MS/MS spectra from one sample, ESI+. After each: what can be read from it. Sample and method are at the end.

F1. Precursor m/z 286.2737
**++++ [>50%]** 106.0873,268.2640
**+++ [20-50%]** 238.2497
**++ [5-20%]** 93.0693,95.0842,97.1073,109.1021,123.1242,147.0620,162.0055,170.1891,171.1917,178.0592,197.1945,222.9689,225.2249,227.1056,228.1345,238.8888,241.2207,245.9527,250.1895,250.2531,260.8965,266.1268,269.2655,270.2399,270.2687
The ion is C17H36NO2+. Retention time: 5.3 min.
Peak assignments: 93.0693 C7H9+; 95.0842 C7H11+; 106.0873 C4H12NO2+; 109.1021 C8H13+; 170.1891 C11H24N+; 250.2531 C17H32N+ loss of 2 H2O; 268.2640 C17H34NO+ loss of H2O

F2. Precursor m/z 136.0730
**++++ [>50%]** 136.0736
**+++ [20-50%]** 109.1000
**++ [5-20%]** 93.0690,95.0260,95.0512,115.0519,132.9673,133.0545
Not annotated. Retention time: 4.4 min.

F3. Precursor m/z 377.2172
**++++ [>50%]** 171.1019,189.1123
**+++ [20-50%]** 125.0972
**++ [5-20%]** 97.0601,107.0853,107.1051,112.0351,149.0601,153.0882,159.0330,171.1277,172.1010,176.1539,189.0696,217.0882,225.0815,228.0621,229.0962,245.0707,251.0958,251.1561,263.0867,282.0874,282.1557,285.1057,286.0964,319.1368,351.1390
The ion is C18H33O8+. Retention time: 3.2 min.
Peak assignments: 107.0853 C8H11+; 125.0972 C8H13O+; 149.0601 C9H9O2+; 171.1019 C9H15O3+; 189.0696 C15H9+; 189.1123 C9H17O4+; 319.1368 C14H23O8+ loss of C4H10

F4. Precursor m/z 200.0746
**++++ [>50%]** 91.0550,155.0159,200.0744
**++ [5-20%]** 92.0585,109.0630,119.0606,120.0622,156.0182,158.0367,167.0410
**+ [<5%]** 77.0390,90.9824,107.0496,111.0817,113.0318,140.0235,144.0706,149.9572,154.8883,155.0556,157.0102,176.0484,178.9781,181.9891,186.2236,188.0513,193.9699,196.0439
The ion is C9H14NO2S+. Likely class: Benzene and substituted derivatives. Retention time: 3.9 min.
Peak assignments: 77.0390 C6H5+; 91.0550 C7H7+; 107.0496 C7H7O+ loss of C2H7NOS; 111.0817 C7H11O+ loss of C2H3NOS; 155.0159 C7H7O2S+ loss of C2H7N; 200.0744 C9H14NO2S+ (precursor)

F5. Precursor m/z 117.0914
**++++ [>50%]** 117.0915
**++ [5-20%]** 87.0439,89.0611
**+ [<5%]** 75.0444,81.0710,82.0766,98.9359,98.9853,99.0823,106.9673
Likely formula C6H12O2 ([M+H]+, ion C6H13O2+). Likely class: Fatty Acyls. Retention time: 3.6 min.
Peak assignments: 75.0444 C3H7O2+ loss of C3H6; 81.0710 C6H9+ loss of 2 H2O; 87.0439 C4H7O2+ loss of C2H6; 89.0611 C4H9O2+ loss of C2H4; 117.0915 C6H13O2+ (precursor)
Candidates for C6H12O2 [M+H]+, with the chance of each: hexanoate, CCCCCC(=O)O (37%); 4-Methylvaleric acid, CC(C)CCC(=O)O (7%); 2-Methylvaleric Acid, CCCC(C)C(=O)O (4%); 2,2-dimethylbutyric acid, CCC(C)(C)C(=O)O (3%); 2-ethylbutyric acid, CCC(CC)C(=O)O (3%); not listed (46%)

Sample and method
Sample origin: Homo sapiens
MS platform: maXis (Bruker Daltonics maXis series)
Preparation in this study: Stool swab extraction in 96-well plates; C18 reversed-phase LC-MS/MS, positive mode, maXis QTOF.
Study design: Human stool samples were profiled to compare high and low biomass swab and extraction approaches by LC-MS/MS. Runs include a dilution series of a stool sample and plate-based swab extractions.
Material: human stool
Data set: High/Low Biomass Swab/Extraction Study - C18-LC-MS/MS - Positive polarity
